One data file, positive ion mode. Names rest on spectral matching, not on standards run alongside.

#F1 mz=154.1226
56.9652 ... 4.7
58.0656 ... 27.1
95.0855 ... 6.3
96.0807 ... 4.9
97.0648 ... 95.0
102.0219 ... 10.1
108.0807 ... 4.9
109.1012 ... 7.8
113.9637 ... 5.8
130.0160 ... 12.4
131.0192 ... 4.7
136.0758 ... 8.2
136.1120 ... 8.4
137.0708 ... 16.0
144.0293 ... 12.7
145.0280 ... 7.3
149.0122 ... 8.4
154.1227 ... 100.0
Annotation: Composition C9H16NO+; not identified further. May be an in-source fragment. Confidence 0.96. RT = 0.5 min.
Fragment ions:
  154.1227: C9H16NO+ (precursor)
  136.1120: C9H14N+ (loss of H2O)
  109.1012: C8H13+ (loss of CH3NO)
  108.0807: C7H10N+ (loss of C2H6O)
  97.0648: C6H9O+ (loss of C3H7N)
  96.0807: C6H10N+ (loss of C3H6O)
  95.0855: C7H11+ (loss of C2H5NO)
  58.0656: C3H8N+ (loss of C6H8O)

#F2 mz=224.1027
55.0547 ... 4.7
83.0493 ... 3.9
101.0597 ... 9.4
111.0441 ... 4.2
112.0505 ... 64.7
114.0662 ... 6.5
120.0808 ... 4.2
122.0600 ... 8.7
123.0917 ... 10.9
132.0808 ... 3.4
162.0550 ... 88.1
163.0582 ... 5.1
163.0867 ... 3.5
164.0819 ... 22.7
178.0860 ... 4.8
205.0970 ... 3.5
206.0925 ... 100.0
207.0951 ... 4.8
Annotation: C10H14N3O3+; most likely C10H13N3O3 as [M+H]+. No structure assigned. Confidence 0.78. RT = 0.5 min.
Fragment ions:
  206.0925: C10H12N3O2+ (loss of H2O)
  164.0819: C8H10N3O+ (loss of C2H4O2)
  162.0550: C9H8NO2+ (loss of CH6N2O)
  123.0917: C7H11N2+
  122.0600: C7H8NO+
  120.0808: C8H10N+
  114.0662: C4H8N3O+
  112.0505: C4H6N3O+
  111.0441: C6H7O2+
  101.0597: C5H9O2+
  55.0547: C4H7+

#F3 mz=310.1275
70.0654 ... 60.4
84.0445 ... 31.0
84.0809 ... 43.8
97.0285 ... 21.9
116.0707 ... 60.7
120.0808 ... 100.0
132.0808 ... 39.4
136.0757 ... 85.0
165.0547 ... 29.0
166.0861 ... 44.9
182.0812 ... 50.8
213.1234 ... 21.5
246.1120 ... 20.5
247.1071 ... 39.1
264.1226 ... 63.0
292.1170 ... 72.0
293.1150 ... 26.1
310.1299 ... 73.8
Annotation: Tentative composition C15H20NO6+. Confidence 0.80. RT = 0.5 min.
Fragment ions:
  310.1299: C15H20NO6+ (precursor)
  292.1170: C15H18NO5+ (loss of H2O)
  264.1226: C14H18NO4+ (loss of CH2O2)
  246.1120: C14H16NO3+ (loss of CH2O2 + H2O)
  182.0812: C9H12NO3+
  166.0861: C9H12NO2+
  165.0547: C9H9O3+
  136.0757: C8H10NO+
  132.0808: C9H10N+
  120.0808: C8H10N+
  116.0707: C5H10NO2+
  97.0285: C5H5O2+
  84.0809: C5H10N+
  84.0445: C4H6NO+
  70.0654: C4H8N+

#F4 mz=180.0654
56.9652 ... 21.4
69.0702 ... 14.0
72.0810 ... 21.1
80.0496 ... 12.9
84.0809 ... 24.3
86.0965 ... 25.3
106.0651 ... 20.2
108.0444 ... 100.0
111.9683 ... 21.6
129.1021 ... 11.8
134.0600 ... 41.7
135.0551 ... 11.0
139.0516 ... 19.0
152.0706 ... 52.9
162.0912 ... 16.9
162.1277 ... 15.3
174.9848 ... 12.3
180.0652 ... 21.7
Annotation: Composition C9H10NO3+; not identified further. Confidence 0.99. RT = 0.7 min.
Fragment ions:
  180.0652: C9H10NO3+ (precursor)
  152.0706: C8H10NO2+ (loss of CO)
  134.0600: C8H8NO+ (loss of CH2O2)
  108.0444: C6H6NO+ (loss of C3H4O2)
  106.0651: C7H8N+ (loss of C2H2O3)
  80.0496: C5H6N+
Candidates, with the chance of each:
  2-[2-formyl-5-(hydroxymethyl)pyrrol-1-yl]propanoic acid, CC(C(=O)O)n1c(C=O)ccc1CO as [M+H-H2O]+ (in silico) 8%
  CC1C(=O)OCc2ccc(C=O)n21 as [M+H]+ 4%
  something else 88%

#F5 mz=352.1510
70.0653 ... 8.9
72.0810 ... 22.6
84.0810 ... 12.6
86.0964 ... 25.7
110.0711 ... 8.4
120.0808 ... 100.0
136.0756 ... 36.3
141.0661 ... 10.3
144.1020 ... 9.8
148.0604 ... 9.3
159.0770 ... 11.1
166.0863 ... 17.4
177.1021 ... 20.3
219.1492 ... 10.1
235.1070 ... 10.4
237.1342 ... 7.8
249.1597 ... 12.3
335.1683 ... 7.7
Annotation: C16H22N3O6+; most likely C16H21N3O6 as [M+H]+. No structure assigned. Confidence 0.91. RT = 0.9 min.
Fragment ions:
  249.1597: C14H21N2O2+
  235.1070: C12H15N2O3+
  219.1492: C13H19N2O+
  177.1021: C10H13N2O+
  166.0863: C9H12NO2+
  159.0770: C6H11N2O3+
  148.0604: C5H10NO4+
  144.1020: C7H14NO2+
  141.0661: C6H9N2O2+
  136.0756: C8H10NO+
  120.0808: C8H10N+
  110.0711: C5H8N3+
  86.0964: C5H12N+
  84.0810: C5H10N+
  72.0810: C4H10N+
  70.0653: C4H8N+
Candidates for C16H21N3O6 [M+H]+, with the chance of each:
  Gly-Glu-Phe, NCC(=O)NC(CCC(=O)O)C(=O)NC(Cc1ccccc1)C(=O)O 30%
  Glu-Gly-Phe, NC(CCC(=O)O)C(=O)NCC(=O)NC(Cc1ccccc1)C(=O)O 8%
  something else 62%

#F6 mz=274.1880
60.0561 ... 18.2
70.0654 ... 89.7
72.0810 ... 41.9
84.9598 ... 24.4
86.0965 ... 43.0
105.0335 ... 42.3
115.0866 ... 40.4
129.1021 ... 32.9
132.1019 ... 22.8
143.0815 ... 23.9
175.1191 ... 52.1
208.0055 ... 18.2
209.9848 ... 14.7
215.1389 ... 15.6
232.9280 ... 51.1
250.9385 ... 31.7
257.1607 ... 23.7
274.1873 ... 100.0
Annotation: C11H24N5O3+; most likely C11H23N5O3 as [M+H]+. No structure assigned. Likely class: Carboxylic acids and derivatives. Confidence 0.90. RT = 1.0 min.
Fragment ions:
  274.1873: C11H24N5O3+ (precursor)
  257.1607: C11H21N4O3+ (loss of NH3)
  215.1389: C10H19N2O3+ (loss of CH5N3)
  175.1191: C6H15N4O2+ (loss of C5H9NO)
  143.0815: C6H11N2O2+
  132.1019: C6H14NO2+
  129.1021: C6H13N2O+
  115.0866: C5H11N2O+
  105.0335: C7H5O+
  86.0965: C5H12N+
  72.0810: C4H10N+
  70.0654: C4H8N+

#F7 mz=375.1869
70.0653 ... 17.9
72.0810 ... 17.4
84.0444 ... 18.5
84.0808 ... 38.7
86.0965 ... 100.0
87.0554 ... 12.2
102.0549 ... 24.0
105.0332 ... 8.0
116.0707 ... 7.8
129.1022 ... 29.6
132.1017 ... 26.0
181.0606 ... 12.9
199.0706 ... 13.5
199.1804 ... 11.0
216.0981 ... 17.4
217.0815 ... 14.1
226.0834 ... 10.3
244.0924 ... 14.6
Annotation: C15H27N4O7+; most likely C15H26N4O7 as [M+H]+. No structure assigned. Confidence 0.95. RT = 1.0 min.
Fragment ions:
  244.0924: C9H14N3O5+
  217.0815: C8H13N2O5+
  216.0981: C8H14N3O4+
  199.1804: C11H23N2O+
  199.0706: C8H11N2O4+
  181.0606: C8H9N2O3+
  132.1017: C6H14NO2+
  129.1022: C6H13N2O+
  116.0707: C5H10NO2+
  105.0332: C7H5O+
  102.0549: C4H8NO2+
  87.0554: C3H7N2O+
  86.0965: C5H12N+
  84.0808: C5H10N+
  84.0444: C4H6NO+
  72.0810: C4H10N+
  70.0653: C4H8N+
Candidates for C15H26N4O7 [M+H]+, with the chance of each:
  Asn-Glu-Ile, CCC(C)C(NC(=O)C(CCC(=O)O)NC(=O)C(N)CC(N)=O)C(=O)O 9%
  Asn-Glu-Leu, CC(C)CC(NC(=O)C(CCC(=O)O)NC(=O)C(N)CC(N)=O)C(=O)O 6%
  something else 85%

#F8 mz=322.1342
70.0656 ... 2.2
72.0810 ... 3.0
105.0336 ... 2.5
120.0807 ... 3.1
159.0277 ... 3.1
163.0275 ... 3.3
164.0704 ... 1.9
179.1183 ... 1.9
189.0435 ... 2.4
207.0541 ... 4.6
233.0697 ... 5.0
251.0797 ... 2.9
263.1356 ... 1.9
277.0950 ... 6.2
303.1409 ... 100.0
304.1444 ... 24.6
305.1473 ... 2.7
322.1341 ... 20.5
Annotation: No confident match or formula. RT = 1.1 min

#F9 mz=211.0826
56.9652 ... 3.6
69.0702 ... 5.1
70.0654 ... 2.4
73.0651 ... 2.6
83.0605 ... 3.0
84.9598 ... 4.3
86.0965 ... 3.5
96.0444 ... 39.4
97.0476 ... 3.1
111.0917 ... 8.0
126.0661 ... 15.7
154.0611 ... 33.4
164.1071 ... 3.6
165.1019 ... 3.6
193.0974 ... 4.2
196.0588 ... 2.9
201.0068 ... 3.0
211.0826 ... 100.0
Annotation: C8H11N4O3+; most likely C8H10N4O3 as [M+H]+. No structure assigned. Confidence 0.98. RT = 1.1 min.
Fragment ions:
  211.0826: C8H11N4O3+ (precursor)
  154.0611: C6H8N3O2+ (loss of C2H3NO)
  126.0661: C5H8N3O+ (loss of C3H3NO2)
  111.0917: C6H11N2+ (loss of C2N2O3)
  96.0444: C5H6NO+
  83.0605: C4H7N2+
  73.0651: C4H9O+
  70.0654: C4H8N+
  69.0702: C5H9+
Candidates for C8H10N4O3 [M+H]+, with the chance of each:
  1,3,7-trimethyluric acid, Cn1c(=O)c2c(nc(O)n2C)n(C)c1=O 17%
  1,3,9-trimethyluric acid, Cn1c(=O)c2[nH]c(=O)n(C)c2n(C)c1=O 6%
  something else 77%

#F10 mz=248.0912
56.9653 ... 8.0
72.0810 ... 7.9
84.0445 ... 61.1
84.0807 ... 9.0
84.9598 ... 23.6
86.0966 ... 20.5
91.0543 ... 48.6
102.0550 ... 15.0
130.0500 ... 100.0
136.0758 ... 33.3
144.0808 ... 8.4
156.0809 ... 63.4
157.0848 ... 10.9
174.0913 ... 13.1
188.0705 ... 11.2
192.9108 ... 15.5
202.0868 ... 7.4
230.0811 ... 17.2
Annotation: Composition C13H14NO4+; not identified further. Confidence 0.99. RT = 1.6 min.
Fragment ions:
  230.0811: C13H12NO3+ (loss of H2O)
  202.0868: C12H12NO2+ (loss of CH2O2)
  188.0705: C11H10NO2+ (loss of C2H4O2)
  174.0913: C11H12NO+ (loss of C2H2O3)
  156.0809: C11H10N+ (loss of C2H4O4)
  144.0808: C10H10N+
  136.0758: C8H10NO+
  130.0500: C5H8NO3+
  102.0550: C4H8NO2+
  91.0543: C7H7+
  84.0807: C5H10N+
  84.0445: C4H6NO+
Candidates, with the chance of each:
  N-Phenylacetylglutamic acid, O=C(O)CCC(NC(=O)Cc1ccccc1)C(=O)O as [M+H-H2O]+ 22%
  5-oxo-1-(2-phenylacetyl)pyrrolidine-2-carboxylic acid, O=C(O)C1CCC(=O)N1C(=O)Cc1ccccc1 as [M+H]+ 16%
  something else 62%

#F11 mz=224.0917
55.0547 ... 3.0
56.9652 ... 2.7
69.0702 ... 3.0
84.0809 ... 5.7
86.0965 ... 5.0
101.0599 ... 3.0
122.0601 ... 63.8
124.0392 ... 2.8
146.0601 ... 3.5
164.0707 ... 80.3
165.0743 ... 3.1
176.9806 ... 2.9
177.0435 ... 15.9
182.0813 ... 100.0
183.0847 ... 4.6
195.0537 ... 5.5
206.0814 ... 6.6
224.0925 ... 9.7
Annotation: C11H14NO4+; most likely C11H13NO4 as [M+H]+. No structure assigned. Likely class: Phenylpropanoic acids. Confidence 0.95. RT = 2.2 min.
Fragment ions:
  224.0925: C11H14NO4+ (precursor)
  206.0814: C11H12NO3+ (loss of H2O)
  182.0813: C9H12NO3+ (loss of C2H2O)
  164.0707: C9H10NO2+ (loss of C2H4O2)
  122.0601: C7H8NO+
  84.0809: C5H10N+
Candidates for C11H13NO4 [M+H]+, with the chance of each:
  3-(3-acetamido-4-hydroxyphenyl)propanoic acid, CC(=O)Nc1cc(CCC(=O)O)ccc1O 26%
  something else 74%

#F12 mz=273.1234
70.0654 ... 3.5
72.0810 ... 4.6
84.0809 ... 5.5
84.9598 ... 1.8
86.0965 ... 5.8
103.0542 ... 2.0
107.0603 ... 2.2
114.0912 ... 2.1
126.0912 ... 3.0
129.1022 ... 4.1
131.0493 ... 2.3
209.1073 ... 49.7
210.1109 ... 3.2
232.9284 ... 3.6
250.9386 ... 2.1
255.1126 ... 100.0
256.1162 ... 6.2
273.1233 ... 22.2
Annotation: C15H17N2O3+; most likely C15H16N2O3 as [M+H]+. No structure assigned. Likely class: Carboxylic acids and derivatives. Confidence 0.79. RT = 2.4 min.
Fragment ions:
  273.1233: C15H17N2O3+ (precursor)
  255.1126: C15H15N2O2+ (loss of H2O)
  209.1073: C14H13N2+ (loss of CH2O2 + H2O)
  86.0965: C5H12N+
  84.0809: C5H10N+
  72.0810: C4H10N+

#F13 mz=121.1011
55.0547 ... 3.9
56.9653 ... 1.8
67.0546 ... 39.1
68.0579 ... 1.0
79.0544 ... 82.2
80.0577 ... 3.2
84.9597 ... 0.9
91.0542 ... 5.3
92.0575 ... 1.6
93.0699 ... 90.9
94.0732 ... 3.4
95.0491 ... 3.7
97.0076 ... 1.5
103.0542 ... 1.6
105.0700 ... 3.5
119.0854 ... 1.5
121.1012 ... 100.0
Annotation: Composition C9H13+; not identified further. Confidence 1.00. RT = 2.6 min.
Fragment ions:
  93.0699: C7H9+ (loss of C2H4)
  91.0542: C7H7+ (loss of C2H6)
  79.0544: C6H7+ (loss of C3H6)
  67.0546: C5H7+ (loss of C4H6)
  55.0547: C4H7+ (loss of C5H6)

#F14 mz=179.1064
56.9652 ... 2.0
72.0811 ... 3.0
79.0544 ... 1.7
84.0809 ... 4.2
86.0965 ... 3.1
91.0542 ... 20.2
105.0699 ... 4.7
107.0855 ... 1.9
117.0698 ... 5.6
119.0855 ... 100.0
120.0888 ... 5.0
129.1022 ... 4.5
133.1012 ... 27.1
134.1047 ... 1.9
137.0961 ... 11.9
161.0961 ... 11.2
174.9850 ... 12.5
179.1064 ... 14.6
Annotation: Composition C11H15O2+; not identified further. Confidence 1.00. RT = 2.6 min.
Fragment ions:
  179.1064: C11H15O2+ (precursor)
  161.0961: C11H13O+ (loss of H2O)
  137.0961: C9H13O+ (loss of C2H2O)
  119.0855: C9H11+ (loss of C2H4O2)
  117.0698: C9H9+ (loss of C2H6O2)
  105.0699: C8H9+ (loss of C3H6O2)
  91.0542: C7H7+ (loss of C4H8O2)

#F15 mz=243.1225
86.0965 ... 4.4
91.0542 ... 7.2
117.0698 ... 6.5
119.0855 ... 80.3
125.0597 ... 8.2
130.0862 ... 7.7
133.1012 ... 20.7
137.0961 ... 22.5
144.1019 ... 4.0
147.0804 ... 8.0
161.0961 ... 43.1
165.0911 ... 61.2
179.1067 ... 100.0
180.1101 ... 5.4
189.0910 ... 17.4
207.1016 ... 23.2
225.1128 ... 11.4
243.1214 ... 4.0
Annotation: C12H19O5+; most likely C12H18O5 as [M+H]+. No structure assigned. Confidence 0.89. RT = 2.6 min.
Fragment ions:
  243.1214: C12H19O5+ (precursor)
  225.1128: C12H17O4+ (loss of H2O)
  207.1016: C12H15O3+ (loss of 2 H2O)
  189.0910: C12H13O2+ (loss of 3 H2O)
  179.1067: C11H15O2+ (loss of CH2O2 + H2O)
  165.0911: C10H13O2+ (loss of C2H6O3)
  161.0961: C11H13O+ (loss of CH6O4)
  147.0804: C10H11O+ (loss of C2H8O4)
  137.0961: C9H13O+
  125.0597: C7H9O2+
  119.0855: C9H11+
  117.0698: C9H9+
  91.0542: C7H7+

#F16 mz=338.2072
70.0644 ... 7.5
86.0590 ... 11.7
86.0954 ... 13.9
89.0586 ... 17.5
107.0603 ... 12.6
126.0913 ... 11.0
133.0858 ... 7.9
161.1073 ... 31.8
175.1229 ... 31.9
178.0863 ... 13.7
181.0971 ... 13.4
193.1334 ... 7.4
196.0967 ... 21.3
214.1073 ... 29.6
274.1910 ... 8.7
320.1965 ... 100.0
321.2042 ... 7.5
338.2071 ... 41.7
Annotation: C17H28N3O4+; most likely C17H27N3O4 as [M+H]+. No structure assigned. Confidence 0.81. RT = 2.9 min.
Fragment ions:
  338.2071: C17H28N3O4+ (precursor)
  320.1965: C17H26N3O3+ (loss of H2O)
  274.1910: C16H24N3O+ (loss of CH2O2 + H2O)
  214.1073: C10H16NO4+
  196.0967: C10H14NO3+
  193.1334: C11H17N2O+
  181.0971: C9H13N2O2+
  178.0863: C10H12NO2+
  175.1229: C11H15N2+
  161.1073: C10H13N2+
  126.0913: C7H12NO+
  107.0603: C6H7N2+
  86.0954: C5H12N+
  70.0644: C4H8N+

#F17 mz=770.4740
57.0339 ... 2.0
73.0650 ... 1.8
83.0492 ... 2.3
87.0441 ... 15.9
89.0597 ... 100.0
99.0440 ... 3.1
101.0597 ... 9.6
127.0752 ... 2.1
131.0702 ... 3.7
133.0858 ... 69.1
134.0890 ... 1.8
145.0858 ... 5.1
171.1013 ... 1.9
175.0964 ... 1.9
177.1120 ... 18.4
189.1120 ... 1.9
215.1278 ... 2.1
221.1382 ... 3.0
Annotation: C33H72NO18+; most likely C33H68O18 as [M+NH4]+. No structure assigned. Confidence 0.90. RT = 3.1 min.
Fragment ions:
  177.1120: C8H17O4+
  145.0858: C7H13O3+
  101.0597: C5H9O2+
  89.0597: C4H9O2+
  87.0441: C4H7O2+
Candidates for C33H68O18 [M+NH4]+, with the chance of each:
  OCCOCCOCCOCCOCCOCC(COCCOCCOCCOCCOCCO)OCCOCCOCCOCCOCCO 13%
  something else 87%

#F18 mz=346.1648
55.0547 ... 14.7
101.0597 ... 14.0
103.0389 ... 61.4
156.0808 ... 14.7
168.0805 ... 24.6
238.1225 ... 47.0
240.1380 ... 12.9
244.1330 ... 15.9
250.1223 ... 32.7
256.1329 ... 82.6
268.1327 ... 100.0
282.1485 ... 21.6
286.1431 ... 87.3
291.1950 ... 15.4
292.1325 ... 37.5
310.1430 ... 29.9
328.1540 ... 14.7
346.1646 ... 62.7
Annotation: C19H24NO5+; most likely C19H23NO5 as [M+H]+. No structure assigned. Confidence 0.91. RT = 3.7 min.
Fragment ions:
  346.1646: C19H24NO5+ (precursor)
  328.1540: C19H22NO4+ (loss of H2O)
  310.1430: C19H20NO3+ (loss of 2 H2O)
  292.1325: C19H18NO2+ (loss of 3 H2O)
  286.1431: C17H20NO3+ (loss of C2H4O2)
  282.1485: C18H20NO2+ (loss of CH2O2 + H2O)
  268.1327: C17H18NO2+ (loss of C2H6O3)
  256.1329: C16H18NO2+ (loss of C3H6O3)
  250.1223: C17H16NO+ (loss of C2H8O4)
  244.1330: C15H18NO2+
  240.1380: C16H18NO+
  238.1225: C16H16NO+
  168.0805: C12H10N+
  156.0808: C11H10N+
  103.0389: C4H7O3+
  101.0597: C5H9O2+
  55.0547: C4H7+

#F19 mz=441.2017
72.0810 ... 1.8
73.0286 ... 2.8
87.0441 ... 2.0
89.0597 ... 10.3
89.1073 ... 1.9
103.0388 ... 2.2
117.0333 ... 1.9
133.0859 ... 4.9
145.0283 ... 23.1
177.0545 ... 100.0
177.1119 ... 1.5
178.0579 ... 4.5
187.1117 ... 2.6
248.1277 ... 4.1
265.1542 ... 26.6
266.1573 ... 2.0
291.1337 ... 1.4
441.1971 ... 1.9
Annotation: Formula C24H28N2O6, ion [M+H]+. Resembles Diferuloyl putrescine (c1(O)ccc(C=CC(=O)NCCCCNC(=O)C=Cc2ccc(O)c(OC)c2)cc1OC) but not peak for peak; possibly an isomer. Belongs to Phenols. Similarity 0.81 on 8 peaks. RT = 3.8 min.
Fragment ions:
  441.1971: C24H29N2O6+ (precursor)
  291.1337: C15H19N2O4+
  265.1542: C14H21N2O3+
  248.1277: C14H18NO3+
  177.0545: C10H9O3+
  145.0283: C9H5O2+
  117.0333: C8H5O+

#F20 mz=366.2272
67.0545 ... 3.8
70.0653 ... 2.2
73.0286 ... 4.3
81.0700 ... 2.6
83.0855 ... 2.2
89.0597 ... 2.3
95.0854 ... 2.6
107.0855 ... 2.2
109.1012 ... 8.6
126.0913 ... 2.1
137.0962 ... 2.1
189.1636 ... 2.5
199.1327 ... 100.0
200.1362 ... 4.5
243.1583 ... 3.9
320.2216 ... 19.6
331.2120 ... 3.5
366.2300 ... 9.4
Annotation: Composition C20H32NO5+; not identified further. Confidence 0.93. RT = 4.0 min.
Fragment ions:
  366.2300: C20H32NO5+ (precursor)
  320.2216: C19H30NO3+ (loss of CH2O2)
  199.1327: C11H19O3+
  109.1012: C8H13+
  73.0286: C3H5O2+

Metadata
Organism: Homo sapiens
Mass spectrometer: Q Exactive
Study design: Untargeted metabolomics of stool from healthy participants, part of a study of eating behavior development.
Clinical group: healthy
Material: stool
Extract: ethanol-water (9:1)
Method: C18 RP-UHPLC, Q Exactive, positive mode
Project: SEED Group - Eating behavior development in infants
Tags: Metabolomics
Repository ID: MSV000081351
